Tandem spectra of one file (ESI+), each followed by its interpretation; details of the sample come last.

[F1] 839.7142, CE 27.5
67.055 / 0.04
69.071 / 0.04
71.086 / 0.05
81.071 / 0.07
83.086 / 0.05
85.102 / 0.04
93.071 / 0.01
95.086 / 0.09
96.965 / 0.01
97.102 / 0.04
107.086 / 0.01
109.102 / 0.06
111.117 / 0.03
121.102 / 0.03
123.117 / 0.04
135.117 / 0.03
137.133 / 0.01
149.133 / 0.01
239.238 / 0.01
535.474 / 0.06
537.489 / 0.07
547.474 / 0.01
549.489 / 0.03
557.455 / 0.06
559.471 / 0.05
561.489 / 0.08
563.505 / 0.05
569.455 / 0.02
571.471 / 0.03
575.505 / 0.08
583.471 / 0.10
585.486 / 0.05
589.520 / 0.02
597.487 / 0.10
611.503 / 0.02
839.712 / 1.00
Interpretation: Best ion formula, uncertain: C52H96NaO6+. RT = 1213 s.
Fragment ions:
  839.712 precursor
  611.503 C38H68NaO4+
  597.487 C37H66NaO4+
  583.471 C36H64NaO4+
  571.471 C35H64NaO4+
  559.471 C34H64NaO4+
  557.455 C34H62NaO4+
  239.238 C16H31O+
  111.117 C8H15+
  109.102 C8H13+
  107.086 C8H11+
  97.102 C7H13+
  95.086 C7H11+
  93.071 C7H9+
  85.102 C6H13+
  83.086 C6H11+
  81.071 C6H9+
  71.086 C5H11+
  69.071 C5H9+
  67.055 C5H7+

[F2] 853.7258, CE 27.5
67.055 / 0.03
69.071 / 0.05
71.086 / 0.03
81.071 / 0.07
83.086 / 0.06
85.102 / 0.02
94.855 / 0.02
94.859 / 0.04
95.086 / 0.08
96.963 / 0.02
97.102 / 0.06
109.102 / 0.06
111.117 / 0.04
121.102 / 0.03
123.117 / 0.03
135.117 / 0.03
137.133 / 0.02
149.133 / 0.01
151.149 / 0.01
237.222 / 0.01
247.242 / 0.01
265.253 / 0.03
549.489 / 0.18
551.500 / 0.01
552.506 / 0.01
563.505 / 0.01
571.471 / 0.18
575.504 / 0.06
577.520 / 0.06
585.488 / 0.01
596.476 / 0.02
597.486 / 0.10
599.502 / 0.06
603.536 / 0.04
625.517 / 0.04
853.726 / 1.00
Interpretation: Ion C53H98NaO6+, likely [M+Na]+ of C53H98O6; structure open. RT = 1213 s.
Fragment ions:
  853.726 precursor
  603.536 C37H72NaO4+
  599.502 C37H68NaO4+
  585.488 C36H66NaO4+
  575.504 C35H68NaO4+
  571.471 C35H64NaO4+
  265.253 C18H33O+
  247.242 C18H31+
  237.222 C16H29O+
  151.149 C11H19+
  111.117 C8H15+
  109.102 C8H13+
  97.102 C7H13+
  95.086 C7H11+
  85.102 C6H13+
  83.086 C6H11+
  81.071 C6H9+
  71.086 C5H11+
  69.071 C5H9+
  67.055 C5H7+

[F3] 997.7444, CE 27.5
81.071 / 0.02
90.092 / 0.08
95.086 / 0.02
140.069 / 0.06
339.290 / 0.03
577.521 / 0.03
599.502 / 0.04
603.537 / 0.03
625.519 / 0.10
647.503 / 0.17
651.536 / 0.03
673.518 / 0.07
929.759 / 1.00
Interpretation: No annotation. RT = 1214 s

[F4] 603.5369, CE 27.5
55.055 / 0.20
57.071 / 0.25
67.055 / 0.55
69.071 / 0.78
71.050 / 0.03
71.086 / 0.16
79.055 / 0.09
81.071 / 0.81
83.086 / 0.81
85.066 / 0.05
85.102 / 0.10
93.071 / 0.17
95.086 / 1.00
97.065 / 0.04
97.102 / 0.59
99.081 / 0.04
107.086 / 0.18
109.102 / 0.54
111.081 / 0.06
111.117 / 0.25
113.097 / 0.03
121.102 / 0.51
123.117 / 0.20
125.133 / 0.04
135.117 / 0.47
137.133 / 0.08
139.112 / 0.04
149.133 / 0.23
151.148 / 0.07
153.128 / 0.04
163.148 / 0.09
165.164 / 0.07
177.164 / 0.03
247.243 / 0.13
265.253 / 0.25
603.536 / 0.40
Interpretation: Composition C39H71O4+; not identified further. Likely class: Glycerolipids. RT = 1214 s.
Fragment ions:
  603.536 precursor
  265.253 C18H33O+
  247.243 C18H31+
  165.164 C12H21+
  163.148 C12H19+
  153.128 C10H17O+
  151.148 C11H19+
  139.112 C9H15O+
  125.133 C9H17+
  111.117 C8H15+
  111.081 C7H11O+
  109.102 C8H13+
  107.086 C8H11+
  97.102 C7H13+
  97.065 C6H9O+
  95.086 C7H11+
  93.071 C7H9+
  85.102 C6H13+
  85.066 C5H9O+
  83.086 C6H11+
  81.071 C6H9+
  79.055 C6H7+
  71.086 C5H11+
  69.071 C5H9+
  67.055 C5H7+
  57.071 C4H9+
  55.055 C4H7+

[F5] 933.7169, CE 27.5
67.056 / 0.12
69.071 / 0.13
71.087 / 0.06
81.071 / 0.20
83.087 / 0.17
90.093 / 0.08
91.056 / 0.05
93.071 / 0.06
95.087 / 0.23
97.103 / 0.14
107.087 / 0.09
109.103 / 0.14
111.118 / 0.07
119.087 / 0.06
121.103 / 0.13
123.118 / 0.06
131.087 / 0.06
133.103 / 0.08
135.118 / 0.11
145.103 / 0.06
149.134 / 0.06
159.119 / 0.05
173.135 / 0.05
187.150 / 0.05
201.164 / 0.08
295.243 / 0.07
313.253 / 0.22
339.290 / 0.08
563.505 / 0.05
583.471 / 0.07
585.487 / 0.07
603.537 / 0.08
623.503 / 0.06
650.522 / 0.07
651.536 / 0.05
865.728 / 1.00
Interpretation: No annotation. RT = 1214 s

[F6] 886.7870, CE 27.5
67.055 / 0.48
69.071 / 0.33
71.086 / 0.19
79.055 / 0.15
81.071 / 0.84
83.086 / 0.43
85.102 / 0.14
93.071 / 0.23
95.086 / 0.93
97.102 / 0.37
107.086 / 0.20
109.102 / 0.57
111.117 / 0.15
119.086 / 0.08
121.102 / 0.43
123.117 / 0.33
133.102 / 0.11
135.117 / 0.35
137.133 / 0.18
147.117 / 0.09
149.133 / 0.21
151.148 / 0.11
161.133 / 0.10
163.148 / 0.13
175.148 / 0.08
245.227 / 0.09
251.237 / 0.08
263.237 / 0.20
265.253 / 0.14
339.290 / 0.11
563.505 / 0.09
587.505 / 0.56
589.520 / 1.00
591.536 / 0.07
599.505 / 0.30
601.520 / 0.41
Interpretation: [M+NH4]+ of TG 53:4, C56H100O6 (rule-based lipid annotation). Only the total of carbons and double bonds is known. RT = 1215 s.
Fragment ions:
  601.520 C39H69O4+
  591.536 C38H71O4+
  589.520 C38H69O4+
  587.505 C38H67O4+
  563.505 C36H67O4+
  265.253 C18H33O+
  245.227 C18H29+
  175.148 C13H19+
  163.148 C12H19+
  161.133 C12H17+
  151.148 C11H19+
  147.117 C11H15+
  133.102 C10H13+
  119.086 C9H11+
  111.117 C8H15+
  109.102 C8H13+
  107.086 C8H11+
  97.102 C7H13+
  95.086 C7H11+
  93.071 C7H9+
  85.102 C6H13+
  83.086 C6H11+
  81.071 C6H9+
  79.055 C6H7+
  71.086 C5H11+
  69.071 C5H9+
  67.055 C5H7+

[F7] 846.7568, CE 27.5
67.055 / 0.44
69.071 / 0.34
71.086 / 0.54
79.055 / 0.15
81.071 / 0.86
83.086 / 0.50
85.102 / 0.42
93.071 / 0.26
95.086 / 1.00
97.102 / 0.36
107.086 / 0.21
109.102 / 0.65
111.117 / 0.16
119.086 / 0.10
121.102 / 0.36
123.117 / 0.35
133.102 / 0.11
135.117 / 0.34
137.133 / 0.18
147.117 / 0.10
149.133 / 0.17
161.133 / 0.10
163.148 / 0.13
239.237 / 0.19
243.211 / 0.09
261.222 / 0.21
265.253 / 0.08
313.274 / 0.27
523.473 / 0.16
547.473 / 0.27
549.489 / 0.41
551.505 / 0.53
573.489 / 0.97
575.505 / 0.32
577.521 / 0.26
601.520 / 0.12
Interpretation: [M+NH4]+ of TG 50:3, C53H96O6 (rule-based lipid annotation). Sum composition; the individual chains are not resolved. RT = 1215 s.
Fragment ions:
  601.520 C39H69O4+
  577.521 C37H69O4+
  575.505 C37H67O4+
  573.489 C37H65O4+
  551.505 C35H67O4+
  549.489 C35H65O4+
  547.473 C35H63O4+
  523.473 C33H63O4+
  265.253 C18H33O+
  261.222 C18H29O+
  243.211 C18H27+
  239.237 C16H31O+
  163.148 C12H19+
  161.133 C12H17+
  147.117 C11H15+
  133.102 C10H13+
  119.086 C9H11+
  111.117 C8H15+
  109.102 C8H13+
  107.086 C8H11+
  97.102 C7H13+
  95.086 C7H11+
  93.071 C7H9+
  85.102 C6H13+
  83.086 C6H11+
  81.071 C6H9+
  79.055 C6H7+
  71.086 C5H11+
  69.071 C5H9+
  67.055 C5H7+

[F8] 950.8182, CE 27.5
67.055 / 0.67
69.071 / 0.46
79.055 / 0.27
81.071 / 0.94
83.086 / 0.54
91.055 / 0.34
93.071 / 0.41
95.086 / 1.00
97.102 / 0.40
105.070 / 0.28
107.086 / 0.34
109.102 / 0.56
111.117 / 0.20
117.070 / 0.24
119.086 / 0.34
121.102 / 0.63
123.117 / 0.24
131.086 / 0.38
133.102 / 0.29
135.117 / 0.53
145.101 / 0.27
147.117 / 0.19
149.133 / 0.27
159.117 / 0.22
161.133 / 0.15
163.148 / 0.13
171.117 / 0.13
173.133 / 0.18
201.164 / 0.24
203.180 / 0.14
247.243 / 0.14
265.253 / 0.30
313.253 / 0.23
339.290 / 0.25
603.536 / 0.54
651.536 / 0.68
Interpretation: triacylglycerol; TG 58:7; C61H104O6; [M+NH4]+. Only the total of carbons and double bonds is known. RT = 1215 s.
Fragment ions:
  651.536 C43H71O4+
  603.536 C39H71O4+
  265.253 C18H33O+
  247.243 C18H31+
  203.180 C15H23+
  201.164 C15H21+
  173.133 C13H17+
  171.117 C13H15+
  163.148 C12H19+
  161.133 C12H17+
  159.117 C12H15+
  147.117 C11H15+
  145.101 C11H13+
  133.102 C10H13+
  131.086 C10H11+
  119.086 C9H11+
  117.070 C9H9+
  111.117 C8H15+
  109.102 C8H13+
  107.086 C8H11+
  105.070 C8H9+
  97.102 C7H13+
  95.086 C7H11+
  93.071 C7H9+
  91.055 C7H7+
  83.086 C6H11+
  81.071 C6H9+
  79.055 C6H7+
  69.071 C5H9+
  67.055 C5H7+

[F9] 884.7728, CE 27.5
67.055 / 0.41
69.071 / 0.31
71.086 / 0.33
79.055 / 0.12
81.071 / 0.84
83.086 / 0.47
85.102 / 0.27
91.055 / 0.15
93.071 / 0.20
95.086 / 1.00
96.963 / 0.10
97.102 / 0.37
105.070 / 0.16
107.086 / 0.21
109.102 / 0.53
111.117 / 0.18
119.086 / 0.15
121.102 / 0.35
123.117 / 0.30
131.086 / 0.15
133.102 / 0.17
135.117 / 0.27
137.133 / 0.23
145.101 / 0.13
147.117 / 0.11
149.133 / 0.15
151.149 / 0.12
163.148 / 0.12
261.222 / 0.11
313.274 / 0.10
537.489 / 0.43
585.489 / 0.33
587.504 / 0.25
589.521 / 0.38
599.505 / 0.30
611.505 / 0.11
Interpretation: [M+NH4]+ of TG 53:5, C56H98O6 (rule-based lipid annotation). Only the total of carbons and double bonds is known. RT = 1216 s.
Fragment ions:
  611.505 C40H67O4+
  589.521 C38H69O4+
  585.489 C38H65O4+
  537.489 C34H65O4+
  313.274 C19H37O3+
  163.148 C12H19+
  151.149 C11H19+
  147.117 C11H15+
  145.101 C11H13+
  133.102 C10H13+
  131.086 C10H11+
  119.086 C9H11+
  111.117 C8H15+
  109.102 C8H13+
  107.086 C8H11+
  105.070 C8H9+
  97.102 C7H13+
  95.086 C7H11+
  93.071 C7H9+
  91.055 C7H7+
  85.102 C6H13+
  83.086 C6H11+
  81.071 C6H9+
  79.055 C6H7+
  71.086 C5H11+
  69.071 C5H9+
  67.055 C5H7+

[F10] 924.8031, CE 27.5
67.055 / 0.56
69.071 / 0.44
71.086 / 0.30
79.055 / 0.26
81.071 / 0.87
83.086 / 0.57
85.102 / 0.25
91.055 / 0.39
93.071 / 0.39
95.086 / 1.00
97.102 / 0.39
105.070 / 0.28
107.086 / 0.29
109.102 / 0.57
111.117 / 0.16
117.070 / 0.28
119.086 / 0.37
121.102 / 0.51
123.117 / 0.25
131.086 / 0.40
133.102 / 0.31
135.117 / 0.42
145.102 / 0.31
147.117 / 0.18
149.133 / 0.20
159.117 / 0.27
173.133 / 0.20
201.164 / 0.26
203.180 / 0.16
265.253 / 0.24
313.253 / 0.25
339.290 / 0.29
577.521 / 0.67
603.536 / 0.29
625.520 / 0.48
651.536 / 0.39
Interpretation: Level 3: TG 56:6 | C59H102O6 | [M+NH4]+. Sum composition; the individual chains are not resolved. RT = 1218 s.
Fragment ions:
  625.520 C41H69O4+
  603.536 C39H71O4+
  577.521 C37H69O4+
  313.253 C22H33O+
  265.253 C18H33O+
  203.180 C15H23+
  201.164 C15H21+
  173.133 C13H17+
  159.117 C12H15+
  147.117 C11H15+
  145.102 C11H13+
  133.102 C10H13+
  131.086 C10H11+
  119.086 C9H11+
  117.070 C9H9+
  111.117 C8H15+
  109.102 C8H13+
  107.086 C8H11+
  105.070 C8H9+
  97.102 C7H13+
  95.086 C7H11+
  93.071 C7H9+
  91.055 C7H7+
  85.102 C6H13+
  83.086 C6H11+
  81.071 C6H9+
  79.055 C6H7+
  71.086 C5H11+
  69.071 C5H9+
  67.055 C5H7+

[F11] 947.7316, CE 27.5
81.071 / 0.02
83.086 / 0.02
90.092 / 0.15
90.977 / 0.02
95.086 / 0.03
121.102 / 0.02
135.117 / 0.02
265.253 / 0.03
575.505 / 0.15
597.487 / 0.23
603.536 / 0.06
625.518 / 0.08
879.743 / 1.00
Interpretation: Unassigned. RT = 1218 s

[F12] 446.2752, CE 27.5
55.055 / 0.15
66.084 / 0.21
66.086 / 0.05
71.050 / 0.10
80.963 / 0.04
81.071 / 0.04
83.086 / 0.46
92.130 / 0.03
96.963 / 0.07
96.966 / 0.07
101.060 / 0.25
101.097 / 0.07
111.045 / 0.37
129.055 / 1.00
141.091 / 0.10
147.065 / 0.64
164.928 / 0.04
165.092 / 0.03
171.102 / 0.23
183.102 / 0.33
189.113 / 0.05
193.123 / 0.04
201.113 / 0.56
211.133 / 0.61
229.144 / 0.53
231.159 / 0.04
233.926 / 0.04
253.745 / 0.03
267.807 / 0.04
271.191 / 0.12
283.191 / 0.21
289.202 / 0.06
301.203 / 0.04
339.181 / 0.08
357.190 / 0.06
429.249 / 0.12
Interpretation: Ion C22H40NO8+, likely [M+NH4]+ of C22H36O8; structure open. RT = 1219 s.
Ranked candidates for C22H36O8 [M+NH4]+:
  O=C1CCCCC(=O)OCCCCOC(=O)CCCCC(=O)OCCCCCCO1 (in silico): 9%
  CC1(C)COC(=O)CCCCC(=O)OCC(C)(C)COC(=O)CCCCC(=O)OC1: 4%
  O=C1CCCCCCC(=O)OCCCCOC(=O)CCCCC(=O)OCCCCO1 (in silico): 3%
  something else: 84%
Fragment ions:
  289.202 C15H29O5+
  283.191 C16H27O4+
  231.159 C12H23O4+
  229.144 C12H21O4+
  211.133 C12H19O3+
  201.113 C10H17O4+
  193.123 C12H17O2+
  189.113 C9H17O4+
  183.102 C10H15O3+
  171.102 C9H15O3+
  147.065 C6H11O4+
  141.091 C8H13O2+
  129.055 C6H9O3+
  111.045 C6H7O2+
  101.097 C6H13O+
  101.060 C5H9O2+
  83.086 C6H11+
  71.050 C4H7O+
  55.055 C4H7+

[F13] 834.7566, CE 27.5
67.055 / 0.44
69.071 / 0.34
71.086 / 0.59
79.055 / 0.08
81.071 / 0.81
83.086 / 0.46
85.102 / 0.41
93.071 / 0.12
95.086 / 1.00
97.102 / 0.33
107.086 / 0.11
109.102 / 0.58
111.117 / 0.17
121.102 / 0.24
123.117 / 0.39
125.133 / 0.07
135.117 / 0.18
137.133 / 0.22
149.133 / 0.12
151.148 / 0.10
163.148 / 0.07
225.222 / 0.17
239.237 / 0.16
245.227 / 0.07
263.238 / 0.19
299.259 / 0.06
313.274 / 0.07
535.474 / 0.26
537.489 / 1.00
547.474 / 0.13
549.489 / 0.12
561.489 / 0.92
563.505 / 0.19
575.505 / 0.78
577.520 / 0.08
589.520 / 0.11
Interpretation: [M+NH4]+ of TG 49:2, C52H96O6 (rule-based lipid annotation). Only the total of carbons and double bonds is known. RT = 1220 s.
Fragment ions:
  575.505 C37H67O4+
  563.505 C36H67O4+
  561.489 C36H65O4+
  549.489 C35H65O4+
  547.474 C35H63O4+
  537.489 C34H65O4+
  535.474 C34H63O4+
  299.259 C18H35O3+
  263.238 C18H31O+
  245.227 C18H29+
  239.237 C16H31O+
  225.222 C15H29O+
  163.148 C12H19+
  151.148 C11H19+
  125.133 C9H17+
  111.117 C8H15+
  109.102 C8H13+
  107.086 C8H11+
  97.102 C7H13+
  95.086 C7H11+
  93.071 C7H9+
  85.102 C6H13+
  83.086 C6H11+
  81.071 C6H9+
  79.055 C6H7+
  71.086 C5H11+
  69.071 C5H9+
  67.055 C5H7+

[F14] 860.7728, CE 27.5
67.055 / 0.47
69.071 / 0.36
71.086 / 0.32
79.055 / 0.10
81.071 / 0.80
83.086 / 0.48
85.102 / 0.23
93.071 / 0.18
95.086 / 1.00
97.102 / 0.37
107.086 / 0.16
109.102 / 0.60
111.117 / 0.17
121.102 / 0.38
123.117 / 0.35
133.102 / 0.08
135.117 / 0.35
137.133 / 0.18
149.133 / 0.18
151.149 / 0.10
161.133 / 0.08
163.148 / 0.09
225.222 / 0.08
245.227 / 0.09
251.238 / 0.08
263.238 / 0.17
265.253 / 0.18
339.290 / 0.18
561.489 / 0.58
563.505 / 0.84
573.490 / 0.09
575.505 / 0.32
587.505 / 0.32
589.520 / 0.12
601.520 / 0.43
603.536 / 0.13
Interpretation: [M+NH4]+ of TG 51:3, C54H98O6 (rule-based lipid annotation). RT = 1220 s.
Fragment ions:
  603.536 C39H71O4+
  601.520 C39H69O4+
  587.505 C38H67O4+
  575.505 C37H67O4+
  573.490 C37H65O4+
  563.505 C36H67O4+
  561.489 C36H65O4+
  265.253 C18H33O+
  263.238 C18H31O+
  251.238 C17H31O+
  245.227 C18H29+
  225.222 C15H29O+
  163.148 C12H19+
  161.133 C12H17+
  151.149 C11H19+
  133.102 C10H13+
  111.117 C8H15+
  109.102 C8H13+
  107.086 C8H11+
  97.102 C7H13+
  95.086 C7H11+
  93.071 C7H9+
  85.102 C6H13+
  83.086 C6H11+
  81.071 C6H9+
  79.055 C6H7+
  71.086 C5H11+
  69.071 C5H9+
  67.055 C5H7+

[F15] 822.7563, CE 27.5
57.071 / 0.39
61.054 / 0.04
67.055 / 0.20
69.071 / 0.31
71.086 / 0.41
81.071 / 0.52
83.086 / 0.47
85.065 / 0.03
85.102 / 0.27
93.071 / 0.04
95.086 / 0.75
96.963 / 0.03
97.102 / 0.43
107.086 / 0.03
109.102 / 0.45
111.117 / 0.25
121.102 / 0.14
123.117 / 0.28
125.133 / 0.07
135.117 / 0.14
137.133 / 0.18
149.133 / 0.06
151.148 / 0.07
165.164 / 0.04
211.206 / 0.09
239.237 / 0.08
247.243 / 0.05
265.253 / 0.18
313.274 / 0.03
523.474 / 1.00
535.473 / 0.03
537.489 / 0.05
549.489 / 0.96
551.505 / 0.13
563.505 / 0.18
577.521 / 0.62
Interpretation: Level 3: TG 48:1 | C51H96O6 | [M+NH4]+. RT = 1220 s.
Fragment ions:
  577.521 C37H69O4+
  563.505 C36H67O4+
  551.505 C35H67O4+
  549.489 C35H65O4+
  537.489 C34H65O4+
  523.474 C33H63O4+
  265.253 C18H33O+
  247.243 C18H31+
  239.237 C16H31O+
  211.206 C14H27O+
  165.164 C12H21+
  151.148 C11H19+
  125.133 C9H17+
  111.117 C8H15+
  109.102 C8H13+
  97.102 C7H13+
  95.086 C7H11+
  93.071 C7H9+
  85.102 C6H13+
  83.086 C6H11+
  81.071 C6H9+
  71.086 C5H11+
  69.071 C5H9+
  67.055 C5H7+
  57.071 C4H9+

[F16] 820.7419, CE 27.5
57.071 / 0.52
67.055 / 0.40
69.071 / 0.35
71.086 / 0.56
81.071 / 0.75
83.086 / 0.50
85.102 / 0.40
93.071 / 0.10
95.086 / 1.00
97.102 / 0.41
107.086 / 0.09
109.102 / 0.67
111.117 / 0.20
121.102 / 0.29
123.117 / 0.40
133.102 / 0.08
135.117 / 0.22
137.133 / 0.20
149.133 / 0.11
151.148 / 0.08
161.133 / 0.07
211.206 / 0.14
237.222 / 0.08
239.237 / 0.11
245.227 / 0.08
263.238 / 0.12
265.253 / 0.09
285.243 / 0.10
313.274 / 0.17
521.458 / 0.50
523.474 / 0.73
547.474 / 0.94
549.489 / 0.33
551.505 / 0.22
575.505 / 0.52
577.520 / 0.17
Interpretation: Lipid: TG 48:2 (C51H94O6, [M+NH4]+). RT = 1221 s.
Fragment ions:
  575.505 C37H67O4+
  551.505 C35H67O4+
  549.489 C35H65O4+
  547.474 C35H63O4+
  523.474 C33H63O4+
  521.458 C33H61O4+
  285.243 C17H33O3+
  265.253 C18H33O+
  263.238 C18H31O+
  245.227 C18H29+
  239.237 C16H31O+
  237.222 C16H29O+
  211.206 C14H27O+
  161.133 C12H17+
  151.148 C11H19+
  133.102 C10H13+
  111.117 C8H15+
  109.102 C8H13+
  107.086 C8H11+
  97.102 C7H13+
  95.086 C7H11+
  93.071 C7H9+
  85.102 C6H13+
  83.086 C6H11+
  81.071 C6H9+
  71.086 C5H11+
  69.071 C5H9+
  67.055 C5H7+
  57.071 C4H9+

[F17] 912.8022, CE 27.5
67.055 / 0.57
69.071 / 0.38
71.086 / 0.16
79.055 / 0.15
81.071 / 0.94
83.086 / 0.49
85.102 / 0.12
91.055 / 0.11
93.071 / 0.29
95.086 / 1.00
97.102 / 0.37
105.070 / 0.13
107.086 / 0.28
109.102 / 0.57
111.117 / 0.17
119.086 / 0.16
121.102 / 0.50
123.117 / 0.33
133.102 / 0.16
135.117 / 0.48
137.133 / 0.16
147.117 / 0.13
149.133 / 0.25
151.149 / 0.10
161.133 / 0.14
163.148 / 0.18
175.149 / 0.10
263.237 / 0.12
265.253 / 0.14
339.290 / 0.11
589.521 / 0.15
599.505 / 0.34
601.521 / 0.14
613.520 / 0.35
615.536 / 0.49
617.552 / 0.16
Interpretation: Lipid: TG 55:5 (C58H102O6, [M+NH4]+). RT = 1221 s.
Fragment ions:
  617.552 C40H73O4+
  615.536 C40H71O4+
  613.520 C40H69O4+
  601.521 C39H69O4+
  599.505 C39H67O4+
  589.521 C38H69O4+
  265.253 C18H33O+
  263.237 C18H31O+
  175.149 C13H19+
  163.148 C12H19+
  161.133 C12H17+
  151.149 C11H19+
  147.117 C11H15+
  133.102 C10H13+
  119.086 C9H11+
  111.117 C8H15+
  109.102 C8H13+
  107.086 C8H11+
  105.070 C8H9+
  97.102 C7H13+
  95.086 C7H11+
  93.071 C7H9+
  91.055 C7H7+
  85.102 C6H13+
  83.086 C6H11+
  81.071 C6H9+
  79.055 C6H7+
  71.086 C5H11+
  69.071 C5H9+
  67.055 C5H7+

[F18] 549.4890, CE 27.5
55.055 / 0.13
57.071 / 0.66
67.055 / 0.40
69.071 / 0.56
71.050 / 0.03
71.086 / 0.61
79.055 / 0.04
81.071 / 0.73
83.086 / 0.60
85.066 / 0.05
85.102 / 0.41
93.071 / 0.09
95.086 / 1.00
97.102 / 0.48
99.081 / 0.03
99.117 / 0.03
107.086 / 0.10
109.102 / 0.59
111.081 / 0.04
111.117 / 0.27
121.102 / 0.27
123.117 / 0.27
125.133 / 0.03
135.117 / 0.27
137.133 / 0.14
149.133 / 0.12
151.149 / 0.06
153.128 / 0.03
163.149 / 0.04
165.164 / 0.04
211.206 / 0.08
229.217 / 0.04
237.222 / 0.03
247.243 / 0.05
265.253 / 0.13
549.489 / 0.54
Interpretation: Ion C35H65O4+, likely [M+H-H2O]+ of C35H66O5; structure open. RT = 1222 s.
Fragment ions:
  549.489 precursor
  265.253 C18H33O+
  247.243 C18H31+
  211.206 C14H27O+
  163.149 C12H19+
  151.149 C11H19+
  111.117 C8H15+
  109.102 C8H13+
  107.086 C8H11+
  97.102 C7H13+
  95.086 C7H11+
  93.071 C7H9+
  85.102 C6H13+
  85.066 C5H9O+
  83.086 C6H11+
  81.071 C6H9+
  79.055 C6H7+
  71.086 C5H11+
  69.071 C5H9+
  67.055 C5H7+
  57.071 C4H9+
  55.055 C4H7+

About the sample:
Organism or sample type: Homo sapiens
Acquired on: Thermo Q Exactive Orbitrap
Sample: extract: hexane phase (neutral lipids); clinical group: healthy; material: adipose tissue; chromatography: Reversed phase; Thermo Accucore C18 (150 x 2.1mm,2.6um); extraction phase: HEX
Dataset: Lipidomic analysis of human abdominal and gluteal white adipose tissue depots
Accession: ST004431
